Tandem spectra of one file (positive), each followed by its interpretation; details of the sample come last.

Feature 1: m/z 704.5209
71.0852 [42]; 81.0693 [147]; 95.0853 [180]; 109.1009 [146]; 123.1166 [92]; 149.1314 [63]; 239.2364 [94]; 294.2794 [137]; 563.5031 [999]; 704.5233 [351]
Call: Lipid: PE 33:1 (C38H74NO8P, [M+H]+). Only the total of carbons and double bonds is known. It comes off at 1091 s.
Fragment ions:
- 71.0852 C5H11+
- 81.0693 C6H9+
- 95.0853 C7H11+
- 109.1009 C8H13+
- 123.1166 C9H15+
- 149.1314 C11H17+
- 239.2364 C16H31O+
- 294.2794 C19H36NO+
- 563.5031 C36H67O4+
- 704.5233 C38H75NO8P+ (precursor)

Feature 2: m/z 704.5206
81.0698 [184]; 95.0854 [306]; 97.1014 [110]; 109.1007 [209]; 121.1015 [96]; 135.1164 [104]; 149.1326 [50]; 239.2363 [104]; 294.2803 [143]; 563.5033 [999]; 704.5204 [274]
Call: [M+H]+ of PE 33:1, C38H74NO8P (rule-based lipid annotation). It comes off at 1017 s.
Fragment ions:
- 81.0698 C6H9+
- 95.0854 C7H11+
- 97.1014 C7H13+
- 109.1007 C8H13+
- 121.1015 C9H13+
- 135.1164 C10H15+
- 149.1326 C11H17+
- 239.2363 C16H31O+
- 563.5033 C36H67O4+
- 704.5204 C38H75NO8P+ (precursor)

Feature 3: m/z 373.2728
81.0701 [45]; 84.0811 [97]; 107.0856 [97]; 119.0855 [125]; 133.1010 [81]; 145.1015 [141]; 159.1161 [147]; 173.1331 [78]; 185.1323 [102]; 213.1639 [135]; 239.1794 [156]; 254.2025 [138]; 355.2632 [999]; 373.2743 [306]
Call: Ion formula C24H37O3+; adduct and structure open. Class: Steroids and steroid derivatives. It comes off at 541 s.
Fragment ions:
- 81.0701 C6H9+
- 107.0856 C8H11+
- 119.0855 C9H11+
- 133.1010 C10H13+
- 145.1015 C11H13+
- 159.1161 C12H15+
- 185.1323 C14H17+
- 213.1639 C16H21+
- 239.1794 C18H23+
- 254.2025 C19H26+•
- 355.2632 C24H35O2+
- 373.2743 C24H37O3+ (precursor)

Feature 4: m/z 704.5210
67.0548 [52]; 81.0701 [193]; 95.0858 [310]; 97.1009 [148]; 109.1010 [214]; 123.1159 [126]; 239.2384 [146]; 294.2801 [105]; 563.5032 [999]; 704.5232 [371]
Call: [M+H]+ of PE 33:1, C38H74NO8P (rule-based lipid annotation). It comes off at 1077 s.
Fragment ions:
- 67.0548 C5H7+
- 81.0701 C6H9+
- 95.0858 C7H11+
- 97.1009 C7H13+
- 109.1010 C8H13+
- 123.1159 C9H15+
- 563.5032 C36H67O4+
- 704.5232 C38H75NO8P+ (precursor)

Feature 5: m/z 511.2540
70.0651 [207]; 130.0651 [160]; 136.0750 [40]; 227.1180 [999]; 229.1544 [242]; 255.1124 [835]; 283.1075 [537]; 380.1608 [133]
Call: Ion C27H35N4O6+, likely [M+H]+ of C27H34N4O6; structure open. It comes off at 430 s.
Fragment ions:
- 70.0651 C4H8N+
- 130.0651 C9H8N+
- 227.1180 C14H15N2O+
- 229.1544 C11H21N2O3+
- 255.1124 C15H15N2O2+
- 283.1075 C16H15N2O3+
- 380.1608 C21H22N3O4+

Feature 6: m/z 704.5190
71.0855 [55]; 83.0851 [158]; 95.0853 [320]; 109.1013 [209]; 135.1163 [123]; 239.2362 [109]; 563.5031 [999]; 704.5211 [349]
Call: PE 33:1, C38H74NO8P, [M+H]+; phosphatidylethanolamine by its class-specific fragments. It comes off at 1060 s.
Fragment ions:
- 71.0855 C5H11+
- 83.0851 C6H11+
- 95.0853 C7H11+
- 109.1013 C8H13+
- 135.1163 C10H15+
- 239.2362 C16H31O+
- 563.5031 C36H67O4+
- 704.5211 C38H75NO8P+ (precursor)

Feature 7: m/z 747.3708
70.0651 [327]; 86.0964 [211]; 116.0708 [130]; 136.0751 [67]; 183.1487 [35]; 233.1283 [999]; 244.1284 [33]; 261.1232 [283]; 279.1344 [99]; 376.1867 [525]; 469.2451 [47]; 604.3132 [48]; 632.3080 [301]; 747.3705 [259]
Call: Ion C39H51N6O9+, likely [M+H]+ of C39H50N6O9; structure open. It comes off at 421 s.
Possible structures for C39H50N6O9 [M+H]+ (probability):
- CC(C)CC(NC(=O)C(Cc1ccccc1)NC(=O)C1CCC(=O)N1)C(=O)N1CCCC1C(=O)NC(Cc1ccc(O)cc1)C(=O)N1CCCC1C(=O)O (in silico), p=18%
- other, p=82%
Fragment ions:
- 70.0651 C4H8N+
- 86.0964 C5H12N+
- 116.0708 C5H10NO2+
- 136.0751 C8H10NO+
- 233.1283 C13H17N2O2+
- 261.1232 C14H17N2O3+
- 376.1867 C19H26N3O5+
- 632.3080 C34H42N5O7+
- 747.3705 C39H51N6O9+ (precursor)

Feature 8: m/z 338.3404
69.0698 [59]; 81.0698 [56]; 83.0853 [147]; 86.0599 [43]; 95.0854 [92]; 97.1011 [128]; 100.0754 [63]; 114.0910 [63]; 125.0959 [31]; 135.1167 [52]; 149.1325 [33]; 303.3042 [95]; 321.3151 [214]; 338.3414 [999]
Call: Ion C22H44NO+, likely [M+H]+ of C22H43NO; structure open. It comes off at 1070 s.
Fragment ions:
- 69.0698 C5H9+
- 81.0698 C6H9+
- 83.0853 C6H11+
- 86.0599 C4H8NO+
- 95.0854 C7H11+
- 97.1011 C7H13+
- 100.0754 C5H10NO+
- 114.0910 C6H12NO+
- 125.0959 C8H13O+
- 135.1167 C10H15+
- 149.1325 C11H17+
- 303.3042 C22H39+
- 321.3151 C22H41O+
- 338.3414 C22H44NO+ (precursor)

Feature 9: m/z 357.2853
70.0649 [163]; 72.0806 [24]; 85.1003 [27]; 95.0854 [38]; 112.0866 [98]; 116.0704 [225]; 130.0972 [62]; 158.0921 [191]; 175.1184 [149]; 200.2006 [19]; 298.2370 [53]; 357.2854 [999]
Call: Tentative: Arg-C12:0 (C18H36N4O3, [M+H]+), C(CCC)CCCCCCCC(=O)NC(CCCN=C(N)N)C(=O)O, or a close isomer. Chain isomers are possible. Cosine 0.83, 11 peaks. It comes off at 535 s.
Fragment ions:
- 70.0649 C4H8N+
- 72.0806 C4H10N+
- 85.1003 C6H13+
- 95.0854 C7H11+
- 112.0866 C5H10N3+
- 116.0704 C5H10NO2+
- 130.0972 C5H12N3O+
- 158.0921 C6H12N3O2+
- 175.1184 C6H15N4O2+
- 200.2006 C12H26NO+
- 298.2370 C17H32NO3+
- 357.2854 C18H37N4O3+ (precursor)

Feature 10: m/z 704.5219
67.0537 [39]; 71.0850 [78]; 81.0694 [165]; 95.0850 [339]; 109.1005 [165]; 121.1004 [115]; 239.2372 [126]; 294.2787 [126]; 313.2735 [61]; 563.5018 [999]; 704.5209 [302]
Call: PE 33:1, C38H74NO8P, [M+H]+; phosphatidylethanolamine by its class-specific fragments. It comes off at 1034 s.
Fragment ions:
- 71.0850 C5H11+
- 81.0694 C6H9+
- 95.0850 C7H11+
- 109.1005 C8H13+
- 121.1004 C9H13+
- 239.2372 C16H31O+
- 294.2787 C19H36NO+
- 313.2735 C19H37O3+
- 563.5018 C36H67O4+
- 704.5209 C38H75NO8P+ (precursor)

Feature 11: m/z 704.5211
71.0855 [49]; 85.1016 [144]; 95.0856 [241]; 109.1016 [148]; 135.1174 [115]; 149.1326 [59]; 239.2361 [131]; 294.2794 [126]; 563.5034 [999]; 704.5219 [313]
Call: Level 3: PE 33:1 | C38H74NO8P | [M+H]+. It comes off at 1078 s.
Fragment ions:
- 71.0855 C5H11+
- 85.1016 C6H13+
- 95.0856 C7H11+
- 109.1016 C8H13+
- 135.1174 C10H15+
- 149.1326 C11H17+
- 239.2361 C16H31O+
- 294.2794 C19H36NO+
- 563.5034 C36H67O4+
- 704.5219 C38H75NO8P+ (precursor)

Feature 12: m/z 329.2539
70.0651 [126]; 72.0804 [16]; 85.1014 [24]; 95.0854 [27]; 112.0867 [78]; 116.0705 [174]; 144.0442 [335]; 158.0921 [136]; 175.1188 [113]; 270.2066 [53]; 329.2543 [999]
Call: Ion C16H33N4O3+, likely [M+H]+ of C16H32N4O3; structure open. Class: Carboxylic acids and derivatives. It comes off at 435 s.
Fragment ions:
- 70.0651 C4H8N+
- 72.0804 C4H10N+
- 85.1014 C6H13+
- 95.0854 C7H11+
- 112.0867 C5H10N3+
- 116.0705 C5H10NO2+
- 144.0442 C9H6NO+
- 158.0921 C6H12N3O2+
- 175.1188 C6H15N4O2+
- 270.2066 C15H28NO3+
- 329.2543 C16H33N4O3+ (precursor)

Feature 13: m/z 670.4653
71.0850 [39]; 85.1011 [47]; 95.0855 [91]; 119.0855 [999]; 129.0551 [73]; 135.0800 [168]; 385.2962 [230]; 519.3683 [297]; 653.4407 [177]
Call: Ion formula probably C40H64NO7+. It comes off at 1156 s.
Fragment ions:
- 85.1011 C6H13+
- 95.0855 C7H11+
- 119.0855 C9H11+
- 129.0551 C6H9O3+
- 135.0800 C9H11O+
- 385.2962 C25H39NO2+•
- 519.3683 C31H51O6+
- 653.4407 C40H61O7+

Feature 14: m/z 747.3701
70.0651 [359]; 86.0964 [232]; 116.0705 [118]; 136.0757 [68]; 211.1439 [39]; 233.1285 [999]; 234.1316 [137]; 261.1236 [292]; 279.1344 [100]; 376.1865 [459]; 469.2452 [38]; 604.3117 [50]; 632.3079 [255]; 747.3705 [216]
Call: Ion C39H51N6O9+, likely [M+H]+ of C39H50N6O9; structure open. Class: Polypeptides. It comes off at 420 s.
Possible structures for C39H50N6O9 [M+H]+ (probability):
- CC(C)CC(NC(=O)C(Cc1ccccc1)NC(=O)C1CCC(=O)N1)C(=O)N1CCCC1C(=O)NC(Cc1ccc(O)cc1)C(=O)N1CCCC1C(=O)O (in silico), p=18%
- other, p=82%
Fragment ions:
- 70.0651 C4H8N+
- 86.0964 C5H12N+
- 116.0705 C5H10NO2+
- 136.0757 C8H10NO+
- 233.1285 C13H17N2O2+
- 261.1236 C14H17N2O3+
- 376.1865 C19H26N3O5+
- 604.3117 C33H42N5O6+
- 632.3079 C34H42N5O7+
- 747.3705 C39H51N6O9+ (precursor)

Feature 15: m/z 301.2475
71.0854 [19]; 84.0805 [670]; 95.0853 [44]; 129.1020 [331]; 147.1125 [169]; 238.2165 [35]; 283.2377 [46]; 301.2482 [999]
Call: Level 2: Lys-C10:0 | C16H32N2O3 | [M+H]+ | C(CCCCC)CCCC(=O)NC(CCCCN)C(=O)O The spectrum does not separate it from C10:0 N-Acyl Lysine (CCCCCCCCCC(=O)NCCCCC(N)C(=O)O). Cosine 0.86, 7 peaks. It comes off at 426 s.
Fragment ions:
- 71.0854 C5H11+
- 84.0805 C5H10N+
- 95.0853 C7H11+
- 129.1020 C6H13N2O+
- 147.1125 C6H15N2O2+
- 238.2165 C15H28NO+
- 283.2377 C16H31N2O2+
- 301.2482 C16H33N2O3+ (precursor)

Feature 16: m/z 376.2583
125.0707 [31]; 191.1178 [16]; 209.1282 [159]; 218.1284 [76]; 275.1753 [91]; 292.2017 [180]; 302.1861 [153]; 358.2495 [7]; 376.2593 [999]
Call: Ion formula C21H34N3O3+; adduct and structure open. Class: Benzene and substituted derivatives. It comes off at 569 s.
Fragment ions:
- 125.0707 C6H9N2O+
- 191.1178 C11H15N2O+
- 209.1282 C11H17N2O2+
- 218.1284 C12H16N3O+
- 275.1753 C16H23N2O2+
- 292.2017 C16H26N3O2+
- 302.1861 C17H24N3O2+
- 376.2593 C21H34N3O3+ (precursor)

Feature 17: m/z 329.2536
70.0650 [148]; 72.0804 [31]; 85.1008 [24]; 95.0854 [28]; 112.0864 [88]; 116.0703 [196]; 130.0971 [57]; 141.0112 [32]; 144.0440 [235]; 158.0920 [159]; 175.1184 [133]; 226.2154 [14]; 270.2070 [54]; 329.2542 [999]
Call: Ion C16H33N4O3+, likely [M+H]+ of C16H32N4O3; structure open. It comes off at 437 s.
Possible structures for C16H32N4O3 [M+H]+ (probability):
- C10:0 N-Acyl Arginine, CCCCCCCCCC(=O)NC(CCCNC(=N)N)C(=O)O (in silico), p=13%
- other, p=87%
Fragment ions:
- 70.0650 C4H8N+
- 72.0804 C4H10N+
- 85.1008 C6H13+
- 95.0854 C7H11+
- 112.0864 C5H10N3+
- 116.0703 C5H10NO2+
- 130.0971 C5H12N3O+
- 144.0440 C9H6NO+
- 158.0920 C6H12N3O2+
- 175.1184 C6H15N4O2+
- 226.2154 C14H28NO+
- 270.2070 C15H28NO3+
- 329.2542 C16H33N4O3+ (precursor)

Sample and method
Organism: Burkholderia multivorans
MS platform: impact II
Medium: LB
Time: 24 h
Extract: solid-phase extraction
Strain: CF2
Project: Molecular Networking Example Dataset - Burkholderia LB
Tags: Burkholderia, ornibactin
